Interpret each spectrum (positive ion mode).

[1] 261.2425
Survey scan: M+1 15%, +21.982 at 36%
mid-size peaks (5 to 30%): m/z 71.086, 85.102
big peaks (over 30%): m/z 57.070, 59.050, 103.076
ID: Ion C15H33O3+, likely [M+H]+ of C15H32O3; structure open. Likely class: Organooxygen compounds. Estimated probability 0.97. Observed at 13.7 min. CE 35.
Peak formulas, by exact mass: m/z 57.070 C4H9+ | m/z 59.050 C3H7O+ | m/z 71.086 C5H11+ | m/z 85.102 C6H13+ | m/z 103.076 C5H11O2+
Structure candidates for C15H32O3 [M+H]+, most likely first: 1-[2-(2-methoxyethoxy)ethoxy]decane, CCCCCCCCCCOCCOCCOC: 0.45 | other: 0.55

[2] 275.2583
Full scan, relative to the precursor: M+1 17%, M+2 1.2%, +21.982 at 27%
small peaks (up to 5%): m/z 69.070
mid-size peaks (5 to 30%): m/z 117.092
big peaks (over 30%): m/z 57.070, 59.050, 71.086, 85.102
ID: Ion C16H35O3+, likely [M+H]+ of C16H34O3; structure open. Estimated probability 0.99. Observed at 13.7 min. CE 35.
Peak formulas, by exact mass: m/z 57.070 C4H9+ | m/z 59.050 C3H7O+ | m/z 69.070 C5H9+ | m/z 71.086 C5H11+ | m/z 85.102 C6H13+ | m/z 117.092 C6H13O2+
Structure candidates for C16H34O3 [M+H]+, most likely first: 1-(1-decoxypropan-2-yloxy)propan-2-ol, CCCCCCCCCCOCC(C)OCC(C)O: 0.11 | CC(C)CCCC(C)CCOCC(C)OCC(C)O (in silico): 0.08 | other: 0.81

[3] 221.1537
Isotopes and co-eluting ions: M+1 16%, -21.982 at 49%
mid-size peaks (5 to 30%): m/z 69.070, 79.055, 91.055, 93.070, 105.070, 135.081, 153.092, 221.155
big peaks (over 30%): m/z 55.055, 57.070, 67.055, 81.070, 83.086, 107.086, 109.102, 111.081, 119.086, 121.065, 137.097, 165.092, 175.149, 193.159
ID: The ion is C14H21O2+. Estimated probability 1.00. Observed at 13.7 min. CE 35.
Peak formulas, by exact mass: m/z 55.055 C4H7+ | m/z 57.070 C4H9+ | m/z 67.055 C5H7+ | m/z 69.070 C5H9+ | m/z 79.055 C6H7+ | m/z 81.070 C6H9+ | m/z 83.086 C6H11+ | m/z 91.055 C7H7+ | m/z 93.070 C7H9+ | m/z 105.070 C8H9+ | m/z 107.086 C8H11+ | m/z 109.102 C8H13+ | m/z 111.081 C7H11O+ | m/z 119.086 C9H11+ | m/z 121.065 C8H9O+ | m/z 135.081 C9H11O+ (C5H10O lost) | m/z 137.097 C9H13O+ (C5H8O lost) | m/z 153.092 C9H13O2+ (C5H8 lost) | m/z 165.092 C10H13O2+ (C4H8 lost) | m/z 175.149 C13H19+ (CH2O2 lost) | m/z 193.159 C13H21O+ (CO lost) | m/z 221.155 C14H21O2+ (precursor)

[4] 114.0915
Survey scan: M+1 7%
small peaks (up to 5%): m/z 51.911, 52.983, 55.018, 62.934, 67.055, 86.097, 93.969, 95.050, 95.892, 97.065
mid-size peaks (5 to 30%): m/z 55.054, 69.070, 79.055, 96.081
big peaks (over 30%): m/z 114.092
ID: The ion is C6H12NO+. Estimated probability 1.00. Observed at 13.7 min. CE 35.
Peak formulas, by exact mass: m/z 55.018 C3H3O+ (C3H9N lost) | m/z 55.054 C4H7+ (C2H5NO lost) | m/z 67.055 C5H7+ (CH5NO lost) | m/z 69.070 C5H9+ (CH3NO lost) | m/z 79.055 C6H7+ (H2O + NH3 lost) | m/z 86.097 C5H12N+ (CO lost) | m/z 96.081 C6H10N+ (H2O lost) | m/z 97.065 C6H9O+ (NH3 lost) | m/z 114.092 C6H12NO+ (precursor)

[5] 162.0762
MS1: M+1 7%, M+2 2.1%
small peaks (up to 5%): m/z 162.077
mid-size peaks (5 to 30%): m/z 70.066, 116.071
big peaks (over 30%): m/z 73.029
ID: The ion is C6H12NO4+. Estimated probability 0.99. Observed at 13.7 min. CE 35.
Peak formulas, by exact mass: m/z 70.066 C4H8N+ (C2H4O4 lost) | m/z 73.029 C3H5O2+ (C3H7NO2 lost) | m/z 116.071 C5H10NO2+ (CH2O2 lost) | m/z 162.077 C6H12NO4+ (precursor)

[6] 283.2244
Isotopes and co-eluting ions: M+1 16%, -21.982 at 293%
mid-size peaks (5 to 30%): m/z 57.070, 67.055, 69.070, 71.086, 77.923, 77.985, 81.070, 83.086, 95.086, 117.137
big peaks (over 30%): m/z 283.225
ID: Ion C15H32NaO3+, likely [M+Na]+ of C15H32O3; structure open. Likely class: Organooxygen compounds. Another ion of the same compound would help confirm this. Estimated probability 0.90. Observed at 13.7 min. CE 35.
Peak formulas, by exact mass: m/z 57.070 C4H9+ | m/z 67.055 C5H7+ | m/z 69.070 C5H9+ | m/z 71.086 C5H11+ | m/z 81.070 C6H9+ | m/z 83.086 C6H11+ | m/z 95.086 C7H11+ | m/z 283.225 C15H32NaO3+ (precursor)

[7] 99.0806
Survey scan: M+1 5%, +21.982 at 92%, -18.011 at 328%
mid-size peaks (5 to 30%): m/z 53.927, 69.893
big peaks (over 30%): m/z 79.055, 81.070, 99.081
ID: The ion is C6H11O+. Estimated probability 1.00. Observed at 13.7 min. CE 35.
Peak formulas, by exact mass: m/z 81.070 C6H9+ (H2O lost) | m/z 99.081 C6H11O+ (precursor)
Structure candidates for C6H10O [M+H]+, most likely first: Cyclohexanone, O=C1CCCCC1: 0.14 | spiro[2.3]hexan-6-ol, OC1CCC12CC2: 0.05 | other: 0.81

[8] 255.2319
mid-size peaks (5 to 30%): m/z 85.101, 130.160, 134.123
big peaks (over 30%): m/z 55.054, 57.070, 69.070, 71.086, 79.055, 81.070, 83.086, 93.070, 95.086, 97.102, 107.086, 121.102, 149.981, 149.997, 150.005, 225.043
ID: The ion is C16H31O2+. Estimated probability 1.00. Observed at 13.7 min. CE 35.
Peak formulas, by exact mass: m/z 55.054 C4H7+ | m/z 57.070 C4H9+ | m/z 69.070 C5H9+ | m/z 71.086 C5H11+ | m/z 79.055 C6H7+ | m/z 81.070 C6H9+ | m/z 83.086 C6H11+ | m/z 85.101 C6H13+ | m/z 93.070 C7H9+ | m/z 95.086 C7H11+ | m/z 97.102 C7H13+ | m/z 107.086 C8H11+ | m/z 121.102 C9H13+

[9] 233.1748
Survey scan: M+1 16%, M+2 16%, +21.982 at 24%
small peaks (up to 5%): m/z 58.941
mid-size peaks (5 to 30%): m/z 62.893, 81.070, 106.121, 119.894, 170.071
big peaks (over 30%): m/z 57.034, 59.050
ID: The ion is C12H25O4+. Estimated probability 0.98. Observed at 13.7 min. CE 35.
Peak formulas, by exact mass: m/z 57.034 C3H5O+ | m/z 59.050 C3H7O+ | m/z 81.070 C6H9+
Structure candidates, most likely first: C=CCOCC(C)OCC(C)OCC(C)O as [M+H]+: 0.05 | Tetrapropylene glycol, CC(O)COC(C)COC(C)COC(C)CO as [M+H-H2O]+: 0.05 | other: 0.90

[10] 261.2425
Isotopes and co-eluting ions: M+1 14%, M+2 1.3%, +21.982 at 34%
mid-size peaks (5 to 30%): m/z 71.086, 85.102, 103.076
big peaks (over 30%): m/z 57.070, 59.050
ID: Ion C15H33O3+, likely [M+H]+ of C15H32O3; structure open. Likely class: Organooxygen compounds. Estimated probability 0.97. Observed at 13.7 min. CE 35.
Peak formulas, by exact mass: m/z 57.070 C4H9+ | m/z 59.050 C3H7O+ | m/z 71.086 C5H11+ | m/z 85.102 C6H13+ | m/z 103.076 C5H11O2+
Structure candidates for C15H32O3 [M+H]+, most likely first: 1-[2-(2-methoxyethoxy)ethoxy]decane, CCCCCCCCCCOCCOCCOC: 0.45 | other: 0.55

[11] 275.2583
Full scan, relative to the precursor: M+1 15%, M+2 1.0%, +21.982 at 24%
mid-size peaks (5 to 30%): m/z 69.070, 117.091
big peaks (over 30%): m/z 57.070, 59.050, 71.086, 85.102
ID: Ion C16H35O3+, likely [M+H]+ of C16H34O3; structure open. Estimated probability 0.99. Observed at 13.8 min. CE 35.
Peak formulas, by exact mass: m/z 57.070 C4H9+ | m/z 59.050 C3H7O+ | m/z 69.070 C5H9+ | m/z 71.086 C5H11+ | m/z 85.102 C6H13+ | m/z 117.091 C6H13O2+
Structure candidates for C16H34O3 [M+H]+, most likely first: 1-(1-decoxypropan-2-yloxy)propan-2-ol, CCCCCCCCCCOCC(C)OCC(C)O: 0.11 | CC(C)CCCC(C)CCOCC(C)OCC(C)O (in silico): 0.08 | other: 0.81

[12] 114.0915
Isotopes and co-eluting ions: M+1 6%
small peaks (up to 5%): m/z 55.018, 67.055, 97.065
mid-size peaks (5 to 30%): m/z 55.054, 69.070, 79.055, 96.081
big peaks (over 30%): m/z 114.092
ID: The ion is C6H12NO+. Estimated probability 1.00. Observed at 13.8 min. CE 35.
Peak formulas, by exact mass: m/z 55.018 C3H3O+ (C3H9N lost) | m/z 55.054 C4H7+ (C2H5NO lost) | m/z 67.055 C5H7+ (CH5NO lost) | m/z 69.070 C5H9+ (CH3NO lost) | m/z 79.055 C6H7+ (H2O + NH3 lost) | m/z 96.081 C6H10N+ (H2O lost) | m/z 97.065 C6H9O+ (NH3 lost) | m/z 114.092 C6H12NO+ (precursor)

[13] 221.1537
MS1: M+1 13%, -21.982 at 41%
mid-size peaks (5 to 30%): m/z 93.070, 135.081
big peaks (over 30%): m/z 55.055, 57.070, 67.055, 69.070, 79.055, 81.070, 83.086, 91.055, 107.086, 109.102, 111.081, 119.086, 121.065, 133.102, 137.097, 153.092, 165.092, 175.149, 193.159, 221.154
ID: The ion is C14H21O2+. Estimated probability 1.00. Observed at 13.8 min. CE 35.
Peak formulas, by exact mass: m/z 55.055 C4H7+ | m/z 57.070 C4H9+ | m/z 67.055 C5H7+ | m/z 69.070 C5H9+ | m/z 79.055 C6H7+ | m/z 81.070 C6H9+ | m/z 83.086 C6H11+ | m/z 91.055 C7H7+ | m/z 93.070 C7H9+ | m/z 107.086 C8H11+ | m/z 109.102 C8H13+ | m/z 111.081 C7H11O+ | m/z 119.086 C9H11+ | m/z 121.065 C8H9O+ | m/z 133.102 C10H13+ (C4H8O2 lost) | m/z 135.081 C9H11O+ (C5H10O lost) | m/z 137.097 C9H13O+ (C5H8O lost) | m/z 153.092 C9H13O2+ (C5H8 lost) | m/z 165.092 C10H13O2+ (C4H8 lost) | m/z 175.149 C13H19+ (CH2O2 lost) | m/z 193.159 C13H21O+ (CO lost) | m/z 221.154 C14H21O2+ (precursor)

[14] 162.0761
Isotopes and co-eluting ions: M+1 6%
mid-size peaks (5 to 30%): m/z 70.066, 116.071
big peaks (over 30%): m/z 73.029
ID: The ion is C6H12NO4+. Estimated probability 0.99. Observed at 13.8 min. CE 35.
Peak formulas, by exact mass: m/z 70.066 C4H8N+ (C2H4O4 lost) | m/z 73.029 C3H5O2+ (C3H7NO2 lost) | m/z 116.071 C5H10NO2+ (CH2O2 lost)

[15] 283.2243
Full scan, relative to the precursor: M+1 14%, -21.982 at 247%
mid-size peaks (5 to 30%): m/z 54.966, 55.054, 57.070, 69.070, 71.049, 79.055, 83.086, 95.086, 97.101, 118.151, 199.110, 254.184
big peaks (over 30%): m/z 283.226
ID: Ion C15H32NaO3+, likely [M+Na]+ of C15H32O3; structure open. Likely class: Organooxygen compounds. Another ion of the same compound would help confirm this. Estimated probability 0.90. Observed at 13.8 min. CE 35.
Peak formulas, by exact mass: m/z 55.054 C4H7+ | m/z 57.070 C4H9+ | m/z 69.070 C5H9+ | m/z 71.049 C4H7O+ | m/z 79.055 C6H7+ | m/z 83.086 C6H11+ | m/z 95.086 C7H11+ | m/z 97.101 C7H13+ | m/z 283.226 C15H32NaO3+ (precursor)

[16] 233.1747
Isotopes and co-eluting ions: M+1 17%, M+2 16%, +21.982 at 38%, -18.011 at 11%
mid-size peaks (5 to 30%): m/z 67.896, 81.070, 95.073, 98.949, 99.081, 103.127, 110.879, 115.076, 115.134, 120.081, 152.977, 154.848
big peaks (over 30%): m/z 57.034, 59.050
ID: The ion is C12H25O4+. Estimated probability 0.98. Observed at 13.8 min. CE 35.
Peak formulas, by exact mass: m/z 57.034 C3H5O+ | m/z 59.050 C3H7O+ | m/z 81.070 C6H9+ | m/z 99.081 C6H11O+ | m/z 115.076 C6H11O2+
Structure candidates, most likely first: C=CCOCC(C)OCC(C)OCC(C)O as [M+H]+: 0.05 | Tetrapropylene glycol, CC(O)COC(C)COC(C)COC(C)CO as [M+H-H2O]+: 0.05 | other: 0.90

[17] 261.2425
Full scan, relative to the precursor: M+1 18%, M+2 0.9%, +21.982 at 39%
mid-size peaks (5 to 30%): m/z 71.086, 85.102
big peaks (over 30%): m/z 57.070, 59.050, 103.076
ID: Ion C15H33O3+, likely [M+H]+ of C15H32O3; structure open. Likely class: Organooxygen compounds. Estimated probability 0.97. Observed at 13.8 min. CE 35.
Peak formulas, by exact mass: m/z 57.070 C4H9+ | m/z 59.050 C3H7O+ | m/z 71.086 C5H11+ | m/z 85.102 C6H13+ | m/z 103.076 C5H11O2+
Structure candidates for C15H32O3 [M+H]+, most likely first: 1-[2-(2-methoxyethoxy)ethoxy]decane, CCCCCCCCCCOCCOCCOC: 0.45 | other: 0.55

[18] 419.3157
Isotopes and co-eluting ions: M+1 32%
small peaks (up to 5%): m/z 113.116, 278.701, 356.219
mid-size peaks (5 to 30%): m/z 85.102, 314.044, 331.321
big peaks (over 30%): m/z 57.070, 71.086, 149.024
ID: Formula only (level 4): C26H42O4, [M+H]+. Observed at 13.8 min. CE 35.
Peak formulas, by exact mass: m/z 57.070 C4H9+ | m/z 71.086 C5H11+ | m/z 85.102 C6H13+ | m/z 149.024 C8H5O3+

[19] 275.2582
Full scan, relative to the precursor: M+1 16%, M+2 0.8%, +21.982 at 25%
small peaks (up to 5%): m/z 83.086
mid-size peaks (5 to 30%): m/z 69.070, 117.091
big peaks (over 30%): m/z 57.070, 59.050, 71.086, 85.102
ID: Ion C16H35O3+, likely [M+H]+ of C16H34O3; structure open. Estimated probability 0.99. Observed at 13.9 min. CE 35.
Peak formulas, by exact mass: m/z 57.070 C4H9+ | m/z 59.050 C3H7O+ | m/z 69.070 C5H9+ | m/z 71.086 C5H11+ | m/z 85.102 C6H13+ | m/z 117.091 C6H13O2+
Structure candidates for C16H34O3 [M+H]+, most likely first: 1-(1-decoxypropan-2-yloxy)propan-2-ol, CCCCCCCCCCOCC(C)OCC(C)O: 0.11 | CC(C)CCCC(C)CCOCC(C)OCC(C)O (in silico): 0.08 | other: 0.81

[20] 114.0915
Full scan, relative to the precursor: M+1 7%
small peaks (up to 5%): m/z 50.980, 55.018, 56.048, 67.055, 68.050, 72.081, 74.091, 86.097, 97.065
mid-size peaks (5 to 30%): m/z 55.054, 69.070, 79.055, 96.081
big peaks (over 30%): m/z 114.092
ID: The ion is C6H12NO+. Estimated probability 1.00. Observed at 13.9 min. CE 35.
Peak formulas, by exact mass: m/z 55.018 C3H3O+ (C3H9N lost) | m/z 55.054 C4H7+ (C2H5NO lost) | m/z 67.055 C5H7+ (CH5NO lost) | m/z 68.050 C4H6N+ (C2H6O lost) | m/z 69.070 C5H9+ (CH3NO lost) | m/z 72.081 C4H10N+ (C2H2O lost) | m/z 79.055 C6H7+ (H2O + NH3 lost) | m/z 86.097 C5H12N+ (CO lost) | m/z 96.081 C6H10N+ (H2O lost) | m/z 97.065 C6H9O+ (NH3 lost) | m/z 114.092 C6H12NO+ (precursor)

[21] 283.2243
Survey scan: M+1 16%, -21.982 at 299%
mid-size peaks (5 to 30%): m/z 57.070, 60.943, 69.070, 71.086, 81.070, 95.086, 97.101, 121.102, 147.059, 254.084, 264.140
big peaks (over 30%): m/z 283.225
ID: Ion C15H32NaO3+, likely [M+Na]+ of C15H32O3; structure open. Likely class: Organooxygen compounds. Another ion of the same compound would help confirm this. Estimated probability 0.90. Observed at 13.9 min. CE 35.
Peak formulas, by exact mass: m/z 57.070 C4H9+ | m/z 69.070 C5H9+ | m/z 71.086 C5H11+ | m/z 81.070 C6H9+ | m/z 95.086 C7H11+ | m/z 97.101 C7H13+ | m/z 121.102 C9H13+ | m/z 283.225 C15H32NaO3+ (precursor)

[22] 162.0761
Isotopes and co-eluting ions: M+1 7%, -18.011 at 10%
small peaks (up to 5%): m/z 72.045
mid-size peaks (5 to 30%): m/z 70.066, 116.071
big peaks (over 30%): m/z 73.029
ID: The ion is C6H12NO4+. Estimated probability 0.99. Observed at 13.9 min. CE 35.
Peak formulas, by exact mass: m/z 70.066 C4H8N+ (C2H4O4 lost) | m/z 73.029 C3H5O2+ (C3H7NO2 lost) | m/z 116.071 C5H10NO2+ (CH2O2 lost)

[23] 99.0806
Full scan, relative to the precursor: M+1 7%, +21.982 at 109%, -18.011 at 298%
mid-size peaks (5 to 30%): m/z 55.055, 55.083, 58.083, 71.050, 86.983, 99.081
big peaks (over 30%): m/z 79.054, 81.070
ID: Ion C6H11O+, likely [M+H]+ of C6H10O; structure open. Estimated probability 0.76. Observed at 13.9 min. CE 35.
Peak formulas, by exact mass: m/z 55.055 C4H7+ (C2H4O lost) | m/z 71.050 C4H7O+ (C2H4 lost) | m/z 81.070 C6H9+ (H2O lost) | m/z 99.081 C6H11O+ (precursor)
Structure candidates for C6H10O [M+H]+, most likely first: Cyclohexanone, O=C1CCCCC1: 0.12 | 3-methylcyclopentanone, CC1CCC(=O)C1: 0.08 | 4-hexen-3-one, CC=CC(=O)CC: 0.07 | other: 0.73

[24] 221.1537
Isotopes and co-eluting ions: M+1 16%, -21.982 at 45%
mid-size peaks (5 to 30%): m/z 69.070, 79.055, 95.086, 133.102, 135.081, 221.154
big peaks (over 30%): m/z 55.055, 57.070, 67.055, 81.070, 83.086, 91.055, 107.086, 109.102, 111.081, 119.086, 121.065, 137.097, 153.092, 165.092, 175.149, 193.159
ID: The ion is C14H21O2+. Estimated probability 1.00. Observed at 13.9 min. CE 35.
Peak formulas, by exact mass: m/z 55.055 C4H7+ | m/z 57.070 C4H9+ | m/z 67.055 C5H7+ | m/z 69.070 C5H9+ | m/z 79.055 C6H7+ | m/z 81.070 C6H9+ | m/z 83.086 C6H11+ | m/z 91.055 C7H7+ | m/z 95.086 C7H11+ | m/z 107.086 C8H11+ | m/z 109.102 C8H13+ | m/z 111.081 C7H11O+ | m/z 119.086 C9H11+ | m/z 121.065 C8H9O+ | m/z 133.102 C10H13+ (C4H8O2 lost) | m/z 135.081 C9H11O+ (C5H10O lost) | m/z 137.097 C9H13O+ (C5H8O lost) | m/z 153.092 C9H13O2+ (C5H8 lost) | m/z 165.092 C10H13O2+ (C4H8 lost) | m/z 175.149 C13H19+ (CH2O2 lost) | m/z 193.159 C13H21O+ (CO lost) | m/z 221.154 C14H21O2+ (precursor)

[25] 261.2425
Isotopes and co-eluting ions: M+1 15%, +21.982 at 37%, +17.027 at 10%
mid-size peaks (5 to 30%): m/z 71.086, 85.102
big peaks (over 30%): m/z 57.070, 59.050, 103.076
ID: Ion C15H33O3+, likely [M+H]+ of C15H32O3; structure open. Likely class: Organooxygen compounds. Estimated probability 0.97. Observed at 13.9 min. CE 35.
Peak formulas, by exact mass: m/z 57.070 C4H9+ | m/z 59.050 C3H7O+ | m/z 71.086 C5H11+ | m/z 85.102 C6H13+ | m/z 103.076 C5H11O2+
Structure candidates for C15H32O3 [M+H]+, most likely first: 1-[2-(2-methoxyethoxy)ethoxy]decane, CCCCCCCCCCOCCOCCOC: 0.45 | other: 0.55

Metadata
Organism: Vibrio cholerae
Instrument: Thermo Fusion Orbitrap
Study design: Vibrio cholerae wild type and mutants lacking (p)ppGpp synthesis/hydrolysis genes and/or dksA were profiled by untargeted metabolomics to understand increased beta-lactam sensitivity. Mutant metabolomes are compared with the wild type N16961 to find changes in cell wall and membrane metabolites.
Material: bacterial cells
Method: rp pos
Strain: N16961 background
Sample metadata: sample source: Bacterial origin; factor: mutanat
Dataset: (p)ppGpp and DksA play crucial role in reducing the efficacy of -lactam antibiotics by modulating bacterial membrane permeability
